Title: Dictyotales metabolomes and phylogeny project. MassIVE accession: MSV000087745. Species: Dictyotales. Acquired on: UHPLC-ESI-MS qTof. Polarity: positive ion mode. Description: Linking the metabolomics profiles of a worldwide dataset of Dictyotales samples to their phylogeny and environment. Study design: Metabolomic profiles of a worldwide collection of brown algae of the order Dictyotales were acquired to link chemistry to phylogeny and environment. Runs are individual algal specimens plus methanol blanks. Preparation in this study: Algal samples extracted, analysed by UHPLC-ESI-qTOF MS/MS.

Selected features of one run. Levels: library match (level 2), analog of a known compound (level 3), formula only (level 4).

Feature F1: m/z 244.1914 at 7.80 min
[55.054,199] C4H7+|[81.070,317] C6H9+|[83.086,313] C6H11+|[93.070,148] C7H9+|[95.085,285] C7H11+|[97.064,173] C6H9O+|[97.101,307] C7H13+|[100.076,152] C5H10NO+|[107.085,249] C8H11+|[163.148,492] C12H19+|[180.174,740] C12H22N+|[181.159,282] C12H21O+|[198.186,275] C12H24NO+|[226.181,999] C13H24NO2+.
Annotation: Composition C13H26NO3+; not identified further.

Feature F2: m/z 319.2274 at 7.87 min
[81.070,704] C6H9+|[91.054,421] C7H7+|[105.070,997] C8H9+|[107.086,626] C8H11+|[109.101,999] C8H13+|[119.085,411] C9H11+|[121.103,550]|[123.116,651] C9H15+|[143.086,744] C11H11+|[145.102,919] C11H13+|[157.099,575]|[159.118,605]|[197.131,573]|[301.230,416].
Annotation: C20H31O3+; most likely C20H30O3 as [M+H]+. No structure assigned.

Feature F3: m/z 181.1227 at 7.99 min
[79.054,179] C6H7+|[81.070,144] C6H9+|[91.054,437] C7H7+|[93.070,417] C7H9+|[95.086,270] C7H11+|[105.070,215] C8H9+|[107.085,762] C8H11+|[121.101,418] C9H13+|[123.081,121] C8H11O+|[135.116,810] C10H15+|[139.075,186] C8H11O2+|[145.102,188] C11H13+|[163.112,568] C11H15O+|[181.122,999] C11H17O2+ (precursor).
Annotation: Dihydroactinidiolide, C11H16O2, [M+H]+, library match (level 2). SMILES CC1(C)CCCC2(C)OC(=O)C=C12. Belongs to Benzofurans.

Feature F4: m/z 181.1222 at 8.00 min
[79.054,223] C6H7+|[81.070,116] C6H9+|[91.054,405] C7H7+|[93.070,353] C7H9+|[95.086,238] C7H11+|[105.070,204] C8H9+|[107.085,596] C8H11+|[121.102,368] C9H13+|[135.117,792] C10H15+|[136.120,98]|[139.075,159] C8H11O2+|[145.102,182] C11H13+|[163.112,536] C11H15O+|[181.122,999] C11H17O2+ (precursor).
Annotation: [M+H]+, C11H16O2, CC1(C)CCCC2(C)OC(=O)C=C12, Dihydroactinidiolide [level 2]. (Organoheterocyclic compounds > Benzofurans)

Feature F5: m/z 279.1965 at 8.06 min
[79.054,160] C6H7+|[91.054,328] C7H7+|[93.069,191] C7H9+|[105.070,999] C8H9+|[107.085,224] C8H11+|[117.069,161] C9H9+|[119.086,304] C9H11+|[121.064,257] C8H9O+|[131.084,245]|[133.101,155] C10H13+|[135.080,400] C9H11O+|[145.100,579] C11H13+|[159.115,333]|[201.162,378].
Annotation: Composition C17H27O3+; not identified further.

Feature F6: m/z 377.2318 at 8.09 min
[71.049,258] C4H7O+|[105.071,595] C8H9+|[109.101,369] C8H13+|[143.089,386]|[169.101,282] C13H13+|[195.117,999] C15H15+|[211.147,311]|[213.127,357] C15H17O+|[214.131,275]|[281.189,486] C20H25O+|[299.201,495] C20H27O2+|[345.205,366] C21H29O4+|[375.213,324]|[377.234,311] C22H33O5+ (precursor).
Annotation: C22H33O5+; most likely C22H32O5 as [M+H]+. No structure assigned.

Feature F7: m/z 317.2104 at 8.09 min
[91.054,518] C7H7+|[93.070,608] C7H9+|[95.085,644] C7H11+|[105.070,999] C8H9+|[107.086,410] C8H11+|[109.101,554] C8H13+|[119.085,569] C9H11+|[131.085,788] C10H11+|[143.085,616] C11H11+|[145.100,561]|[157.100,497]|[169.101,438] C13H13+|[171.119,440]|[185.135,592].
Annotation: Composition C20H29O3+; not identified further.

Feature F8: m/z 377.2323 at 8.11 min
[105.069,152] C8H9+|[107.085,253] C8H11+|[119.085,167] C9H11+|[131.086,171] C10H11+|[143.086,193] C11H11+|[157.101,294] C12H13+|[169.100,228]|[180.093,154] C14H12+•|[185.131,253]|[195.116,999] C15H15+|[209.132,246]|[213.128,409] C15H17O+|[281.193,355]|[299.200,278] C20H27O2+.
Annotation: Composition C22H33O5+; not identified further.
